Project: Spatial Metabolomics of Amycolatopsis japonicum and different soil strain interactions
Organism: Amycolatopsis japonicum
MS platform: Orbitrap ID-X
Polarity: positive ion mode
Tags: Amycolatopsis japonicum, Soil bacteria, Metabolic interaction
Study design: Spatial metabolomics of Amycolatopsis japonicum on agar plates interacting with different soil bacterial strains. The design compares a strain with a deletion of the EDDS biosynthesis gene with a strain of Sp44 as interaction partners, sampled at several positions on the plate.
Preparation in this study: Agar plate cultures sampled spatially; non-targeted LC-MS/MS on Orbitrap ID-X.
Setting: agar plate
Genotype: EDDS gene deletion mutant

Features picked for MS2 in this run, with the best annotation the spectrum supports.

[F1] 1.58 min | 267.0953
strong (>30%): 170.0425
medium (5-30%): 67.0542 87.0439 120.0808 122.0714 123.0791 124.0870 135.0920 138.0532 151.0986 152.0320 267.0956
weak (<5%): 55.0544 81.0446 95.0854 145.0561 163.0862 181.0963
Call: Ion formula C10H16N2NaO5+; adduct and structure open. This ion alone may not settle the call. (p = 0.90).
Peaks:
  55.0544 C4H7+
  67.0542 C5H7+
  87.0439 C4H7O2+
  95.0854 C7H11+
  120.0808 C8H10N+
  135.0920 C8H11N2+
  138.0532 C5H9NNaO2+
  152.0320 C5H7NNaO3+
  163.0862 C9H11N2O+
  170.0425 C5H9NNaO4+ (loss of C5H7NO)
  267.0956 C10H16N2NaO5+ (precursor)

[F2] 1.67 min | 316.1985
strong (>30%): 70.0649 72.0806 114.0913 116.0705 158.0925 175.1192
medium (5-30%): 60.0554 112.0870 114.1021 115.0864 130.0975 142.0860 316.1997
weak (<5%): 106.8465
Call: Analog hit: Arg-C5:0 | CCCCC(=O)NC(CCCNC(=N)N)C(=O)O | [M+H]+ | delta +57.0215 | +C2H3NO. (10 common, 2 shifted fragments) So [M+H]+ of C13H25N5O4. The scaffold is a hypothesis.
Peaks:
  70.0649 C4H8N+
  72.0806 C4H10N+
  112.0870 C5H10N3+
  114.0913 C6H12NO+
  114.1021 C5H12N3+
  115.0864 C5H11N2O+
  116.0705 C5H10NO2+
  130.0975 C5H12N3O+
  142.0860 C7H12NO2+
  158.0925 C6H12N3O2+
  175.1192 C6H15N4O2+
  316.1997 C13H26N5O4+ (precursor)

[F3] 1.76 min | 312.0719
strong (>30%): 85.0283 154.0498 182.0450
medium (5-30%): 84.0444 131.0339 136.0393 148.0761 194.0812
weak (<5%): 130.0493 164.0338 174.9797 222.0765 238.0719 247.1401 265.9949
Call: Best ion formula, uncertain: C13H14NO8+. (p = 0.83).
Peaks:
  84.0444 C4H6NO+
  85.0283 C4H5O2+
  131.0339 C5H7O4+
  136.0393 C7H6NO2+
  148.0761 C9H10NO+
  154.0498 C7H8NO3+
  164.0338 C8H6NO3+
  182.0450 C8H8NO4+
  194.0812 C10H12NO3+
  222.0765 C11H12NO4+ (loss of C2H2O4)

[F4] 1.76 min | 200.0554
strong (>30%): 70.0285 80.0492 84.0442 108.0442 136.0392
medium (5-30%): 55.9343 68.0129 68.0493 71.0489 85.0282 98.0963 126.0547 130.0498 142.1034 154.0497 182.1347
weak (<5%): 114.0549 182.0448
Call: Ion C8H10NO5+, likely [M+H]+ of C8H9NO5; structure open. (p = 0.95).
Structure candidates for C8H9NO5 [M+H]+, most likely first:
  Clavulanic acid, O=C(O)C1C(=CCO)OC2CC(=O)N21, p=0.36
  2-[6-(carboxymethyl)-2H-1,4-oxazin-3-yl]acetic acid, O=C(O)CC1=CN=C(CC(=O)O)CO1, p=0.14
  2-(prop-2-ynoylamino)pentanedioic acid, C#CC(=O)NC(CCC(=O)O)C(=O)O, p=0.09
  O=CC=C1NC(CCC(=O)O)C(=O)O1, p=0.07
  other, p=0.34
Peaks:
  68.0129 C3H2NO+
  68.0493 C4H6N+
  70.0285 C3H4NO+
  71.0489 C4H7O+
  80.0492 C5H6N+
  84.0442 C4H6NO+
  85.0282 C4H5O2+
  108.0442 C6H6NO+ (loss of C2H4O4)
  114.0549 C5H8NO2+ (loss of C3H2O3)
  126.0547 C6H8NO2+ (loss of C2H2O3)
  130.0498 C5H8NO3+ (loss of C3H2O2)
  136.0392 C7H6NO2+ (loss of CH2O2 + H2O)
  154.0497 C7H8NO3+ (loss of CH2O2)
  182.0448 C8H8NO4+ (loss of H2O)

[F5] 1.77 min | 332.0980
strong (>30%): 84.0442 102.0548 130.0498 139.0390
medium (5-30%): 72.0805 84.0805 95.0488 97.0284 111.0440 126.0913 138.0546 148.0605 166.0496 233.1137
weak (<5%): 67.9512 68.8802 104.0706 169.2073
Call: Ion formula C13H18NO9+; adduct and structure open. Class: Carboxylic acids and derivatives. (p = 1.00).
Peaks:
  72.0805 C4H10N+
  84.0442 C4H6NO+
  84.0805 C5H10N+
  95.0488 C6H7O+
  97.0284 C5H5O2+
  102.0548 C4H8NO2+
  104.0706 C4H10NO2+
  111.0440 C6H7O2+
  126.0913 C7H12NO+
  130.0498 C5H8NO3+
  138.0546 C7H8NO2+
  139.0390 C7H7O3+
  148.0605 C5H10NO4+
  166.0496 C8H8NO3+

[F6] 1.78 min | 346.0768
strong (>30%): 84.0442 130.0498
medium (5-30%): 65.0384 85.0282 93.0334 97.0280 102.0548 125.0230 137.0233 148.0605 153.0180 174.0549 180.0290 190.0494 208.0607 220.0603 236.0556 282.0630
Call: Best ion formula, uncertain: C13H16NO10+. (p = 0.89).
Peaks:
  65.0384 C5H5+
  84.0442 C4H6NO+
  85.0282 C4H5O2+
  93.0334 C6H5O+
  97.0280 C5H5O2+
  102.0548 C4H8NO2+
  125.0230 C6H5O3+
  130.0498 C5H8NO3+
  137.0233 C7H5O3+
  148.0605 C5H10NO4+
  153.0180 C7H5O4+
  174.0549 C10H8NO2+
  180.0290 C8H6NO4+
  190.0494 C10H8NO3+
  208.0607 C10H10NO4+
  220.0603 C11H10NO4+
  236.0556 C11H10NO5+

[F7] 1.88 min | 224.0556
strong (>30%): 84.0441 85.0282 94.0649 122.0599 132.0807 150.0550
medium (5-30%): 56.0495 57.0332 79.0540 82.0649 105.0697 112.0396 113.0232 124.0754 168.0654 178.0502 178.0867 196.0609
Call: Ion formula C10H10NO5+; adduct and structure open. (p = 0.96).
Peaks:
  56.0495 C3H6N+
  57.0332 C3H5O+
  79.0540 C6H7+
  84.0441 C4H6NO+
  85.0282 C4H5O2+
  94.0649 C6H8N+
  105.0697 C8H9+
  112.0396 C5H6NO2+
  113.0232 C5H5O3+
  122.0599 C7H8NO+
  124.0754 C7H10NO+ (loss of C3O4)
  150.0550 C8H8NO2+ (loss of C2H2O3)
  168.0654 C8H10NO3+ (loss of C2O2)
  178.0502 C9H8NO3+ (loss of CH2O2)
  196.0609 C9H10NO4+ (loss of CO)

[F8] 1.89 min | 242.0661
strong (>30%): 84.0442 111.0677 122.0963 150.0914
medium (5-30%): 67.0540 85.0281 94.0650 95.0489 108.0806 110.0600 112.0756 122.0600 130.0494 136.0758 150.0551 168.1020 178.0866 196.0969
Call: Ion formula C10H12NO6+; adduct and structure open. (p = 0.99).
Structure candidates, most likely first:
  O=C(O)CCC(C(=O)O)N1C(=O)CCC1C(=O)O as [M+H-H2O]+ (in silico), p=0.13
  2-(3-methyl-2,5-dioxopyrrol-1-yl)pentanedioic acid, CC1=CC(=O)N(C(CCC(=O)O)C(=O)O)C1=O as [M+H]+, p=0.04
  O=C(O)CCC(NC(=O)C1CCC(=O)O1)C(=O)O as [M+H-H2O]+ (in silico), p=0.04
  O=CCCC(=O)C(=O)NC(CCC(=O)O)C(=O)O as [M+H-H2O]+ (in silico), p=0.03
  other, p=0.76
Peaks:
  67.0540 C5H7+
  84.0442 C4H6NO+
  85.0281 C4H5O2+
  94.0650 C6H8N+
  95.0489 C6H7O+
  108.0806 C7H10N+
  110.0600 C6H8NO+
  112.0756 C6H10NO+
  122.0600 C7H8NO+
  130.0494 C5H8NO3+
  136.0758 C8H10NO+
  150.0551 C8H8NO2+ (loss of C2H4O4)

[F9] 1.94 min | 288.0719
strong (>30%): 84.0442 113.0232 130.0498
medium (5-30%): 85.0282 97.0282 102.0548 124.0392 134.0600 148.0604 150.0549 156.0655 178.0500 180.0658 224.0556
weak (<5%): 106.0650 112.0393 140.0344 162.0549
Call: Best ion formula, uncertain: C11H14NO8+. Class: Carboxylic acids and derivatives. (p = 0.81).
Peaks:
  84.0442 C4H6NO+
  85.0282 C4H5O2+
  97.0282 C5H5O2+
  102.0548 C4H8NO2+
  112.0393 C5H6NO2+
  113.0232 C5H5O3+
  124.0392 C6H6NO2+
  130.0498 C5H8NO3+
  134.0600 C8H8NO+
  148.0604 C5H10NO4+
  150.0549 C8H8NO2+
  156.0655 C7H10NO3+
  178.0500 C9H8NO3+
  180.0658 C9H10NO3+
  224.0556 C10H10NO5+ (loss of CH2O2 + H2O)

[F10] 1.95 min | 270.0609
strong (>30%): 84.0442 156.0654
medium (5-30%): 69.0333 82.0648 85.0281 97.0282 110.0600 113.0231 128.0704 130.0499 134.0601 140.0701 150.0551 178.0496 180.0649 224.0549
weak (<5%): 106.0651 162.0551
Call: Ion formula C11H12NO7+; adduct and structure open. (p = 0.99).
Peaks:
  69.0333 C4H5O+
  82.0648 C5H8N+
  84.0442 C4H6NO+
  85.0281 C4H5O2+
  97.0282 C5H5O2+
  110.0600 C6H8NO+
  113.0231 C5H5O3+
  130.0499 C5H8NO3+
  134.0601 C8H8NO+
  140.0701 C7H10NO2+
  150.0551 C8H8NO2+
  156.0654 C7H10NO3+
  162.0551 C9H8NO2+
  178.0496 C9H8NO3+ (loss of C2H4O4)
  180.0649 C9H10NO3+ (loss of C2H2O4)
  224.0549 C10H10NO5+ (loss of CH2O2)

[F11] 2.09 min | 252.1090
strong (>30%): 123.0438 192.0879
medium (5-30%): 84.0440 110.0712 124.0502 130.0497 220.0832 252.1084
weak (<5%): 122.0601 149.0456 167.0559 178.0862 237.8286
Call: Ion C10H14N5O3+, likely [M+H]+ of C10H13N5O3; structure open. (p = 0.96).
Structure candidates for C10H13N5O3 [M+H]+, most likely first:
  COC(=O)C(C)Nc1nc2c(cnn2C)c(=O)[nH]1 (in silico), p=0.12
  other, p=0.88
Peaks:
  84.0440 C4H6NO+
  110.0712 C5H8N3+
  122.0601 C7H8NO+
  123.0438 C7H7O2+
  124.0502 C5H6N3O+
  130.0497 C5H8NO3+
  149.0456 C6H5N4O+
  167.0559 C6H7N4O2+ (loss of C4H7NO)
  192.0879 C8H10N5O+ (loss of C2H4O2)
  220.0832 C9H10N5O2+ (loss of CH4O)
  252.1084 C10H14N5O3+ (precursor)

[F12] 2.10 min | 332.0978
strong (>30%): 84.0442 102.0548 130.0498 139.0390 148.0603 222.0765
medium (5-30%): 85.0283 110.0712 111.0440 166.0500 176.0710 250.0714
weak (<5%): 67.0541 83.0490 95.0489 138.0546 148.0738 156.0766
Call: Ion formula C13H18NO9+; adduct and structure open. Class: Carboxylic acids and derivatives. (p = 1.00).
Peaks:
  67.0541 C5H7+
  83.0490 C5H7O+
  84.0442 C4H6NO+
  85.0283 C4H5O2+
  95.0489 C6H7O+
  102.0548 C4H8NO2+
  111.0440 C6H7O2+
  130.0498 C5H8NO3+
  138.0546 C7H8NO2+
  139.0390 C7H7O3+
  148.0603 C5H10NO4+
  166.0500 C8H8NO3+
  176.0710 C10H10NO2+
  222.0765 C11H12NO4+
  250.0714 C12H12NO5+ (loss of CH6O4)

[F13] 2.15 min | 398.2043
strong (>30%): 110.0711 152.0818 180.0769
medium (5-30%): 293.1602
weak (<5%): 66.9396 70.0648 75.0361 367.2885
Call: Ion C17H28N5O6+, likely [M+H]+ of C17H27N5O6; structure open. Class: Polypeptides. (p = 0.96).
Structure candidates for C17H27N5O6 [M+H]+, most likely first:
  CC(=O)NC(Cc1cnc[nH]1)C(=O)NC(CC(C)C)C(=O)NC(CO)C(=O)O (in silico), p=0.08
  CCC(C)C(NC(=O)C(Cc1cnc[nH]1)NC(C)=O)C(=O)NC(CO)C(=O)O (in silico), p=0.04
  other, p=0.88
Peaks:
  70.0648 C4H8N+
  110.0711 C5H8N3+
  152.0818 C7H10N3O+
  180.0769 C8H10N3O2+
  293.1602 C14H21N4O3+

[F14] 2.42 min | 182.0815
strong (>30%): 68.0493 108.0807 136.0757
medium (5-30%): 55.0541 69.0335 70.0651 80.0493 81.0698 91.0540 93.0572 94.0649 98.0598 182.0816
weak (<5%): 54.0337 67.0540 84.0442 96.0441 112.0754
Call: Ion C9H12NO3+, likely [M+H]+ of C9H11NO3; structure open. (p = 0.82).
Peaks:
  55.0541 C4H7+
  67.0540 C5H7+
  68.0493 C4H6N+
  69.0335 C4H5O+
  70.0651 C4H8N+
  80.0493 C5H6N+
  81.0698 C6H9+
  84.0442 C4H6NO+ (loss of C5H6O2)
  91.0540 C7H7+ (loss of C2H5NO3)
  94.0649 C6H8N+ (loss of C3H4O3)
  98.0598 C5H8NO+ (loss of C4H4O2)
  108.0807 C7H10N+ (loss of C2H2O3)
  136.0757 C8H10NO+ (loss of CH2O2)
  182.0816 C9H12NO3+ (precursor)

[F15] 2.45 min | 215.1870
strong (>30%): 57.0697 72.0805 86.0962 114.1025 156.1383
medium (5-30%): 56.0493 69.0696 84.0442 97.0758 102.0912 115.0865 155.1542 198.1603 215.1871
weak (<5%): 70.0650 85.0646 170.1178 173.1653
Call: Ion C10H23N4O+, likely [M+H]+ of C10H22N4O; structure open. (p = 0.96).
Structure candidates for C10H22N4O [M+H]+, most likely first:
  CC(C)CC(=O)NCCCCNC(=N)N (in silico), p=0.10
  N-[4-(diaminomethylideneamino)butyl]pentanamide, CCCCC(=O)NCCCCNC(=N)N (in silico), p=0.03
  other, p=0.87
Peaks:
  56.0493 C3H6N+
  57.0697 C4H9+
  69.0696 C5H9+
  72.0805 C4H10N+
  84.0442 C4H6NO+
  86.0962 C5H12N+
  97.0758 C5H9N2+
  102.0912 C5H12NO+
  114.1025 C5H12N3+
  115.0865 C5H11N2O+
  155.1542 C9H19N2+ (loss of CH4N2O)
  156.1383 C9H18NO+ (loss of CH5N3)
  198.1603 C10H20N3O+ (loss of NH3)
  215.1871 C10H23N4O+ (precursor)

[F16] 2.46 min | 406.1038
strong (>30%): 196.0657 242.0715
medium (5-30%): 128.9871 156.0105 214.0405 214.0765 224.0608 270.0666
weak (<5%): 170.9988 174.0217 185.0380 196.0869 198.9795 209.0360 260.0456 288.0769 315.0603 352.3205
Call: Formula only (level 4): C16H18F3N3O4S, [M+H]+.
Peaks:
  214.0765 C12H9FN3+
  224.0608 C13H7FN3+
  242.0715 C13H9FN3O+
  270.0666 C14H9FN3O2+

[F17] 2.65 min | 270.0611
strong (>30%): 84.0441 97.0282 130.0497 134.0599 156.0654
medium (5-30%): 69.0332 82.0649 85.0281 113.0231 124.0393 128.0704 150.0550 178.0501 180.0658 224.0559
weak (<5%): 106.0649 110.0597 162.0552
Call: Ion formula C11H12NO7+; adduct and structure open. (p = 0.99).
Peaks:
  69.0332 C4H5O+
  82.0649 C5H8N+
  84.0441 C4H6NO+
  85.0281 C4H5O2+
  97.0282 C5H5O2+
  110.0597 C6H8NO+
  113.0231 C5H5O3+
  124.0393 C6H6NO2+
  130.0497 C5H8NO3+
  134.0599 C8H8NO+
  150.0550 C8H8NO2+
  156.0654 C7H10NO3+
  162.0552 C9H8NO2+
  178.0501 C9H8NO3+ (loss of C2H4O4)
  180.0658 C9H10NO3+ (loss of C2H2O4)
  224.0559 C10H10NO5+ (loss of CH2O2)

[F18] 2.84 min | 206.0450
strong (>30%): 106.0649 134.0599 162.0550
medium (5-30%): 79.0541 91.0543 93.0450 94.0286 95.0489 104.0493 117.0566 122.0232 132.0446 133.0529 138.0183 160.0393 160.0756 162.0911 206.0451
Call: Ion formula C10H8NO4+; adduct and structure open. (p = 0.99).
Peaks:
  91.0543 C7H7+
  94.0286 C5H4NO+
  104.0493 C7H6N+
  106.0649 C7H8N+ (loss of C3O4)
  122.0232 C6H4NO2+ (loss of C4H4O2)
  132.0446 C8H6NO+ (loss of C2H2O3)
  134.0599 C8H8NO+ (loss of C2O3)
  138.0183 C6H4NO3+ (loss of C4H4O)
  160.0393 C9H6NO2+ (loss of CH2O2)
  162.0550 C9H8NO2+ (loss of CO2)
  206.0451 C10H8NO4+ (precursor)

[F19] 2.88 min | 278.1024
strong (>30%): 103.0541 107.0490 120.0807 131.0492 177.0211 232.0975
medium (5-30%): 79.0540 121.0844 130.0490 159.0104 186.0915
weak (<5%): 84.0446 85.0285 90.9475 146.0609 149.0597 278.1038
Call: Ion C14H16NO5+, likely [M+H]+ of C14H15NO5; structure open. Class: Carboxylic acids and derivatives. (p = 0.92).
Structure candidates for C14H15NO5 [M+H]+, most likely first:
  O=C(O)C1CC(=O)N(C(Cc2ccccc2)C(=O)O)C1, p=0.10
  O=C(O)C1CCC(=O)N1C(Cc1ccccc1)C(=O)O (in silico), p=0.10
  other, p=0.80
Peaks:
  79.0540 C6H7+
  85.0285 C4H5O2+
  103.0541 C8H7+
  107.0490 C7H7O+
  120.0807 C8H10N+
  130.0490 C5H8NO3+
  131.0492 C9H7O+
  146.0609 C9H8NO+
  186.0915 C12H12NO+ (loss of C2H4O4)
  232.0975 C13H14NO3+ (loss of CH2O2)
  278.1038 C14H16NO5+ (precursor)

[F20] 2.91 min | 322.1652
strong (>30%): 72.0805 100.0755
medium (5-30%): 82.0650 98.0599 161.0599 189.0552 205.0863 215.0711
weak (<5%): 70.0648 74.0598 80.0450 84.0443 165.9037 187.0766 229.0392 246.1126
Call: Ion C17H24NO5+, likely [M+H]+ of C17H23NO5; structure open. (p = 0.90).
Peaks:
  72.0805 C4H10N+
  82.0650 C5H8N+
  98.0599 C5H8NO+
  100.0755 C5H10NO+
  161.0599 C10H9O2+
  189.0552 C11H9O3+
  205.0863 C12H13O3+
  246.1126 C14H16NO3+ (loss of C3H8O2)
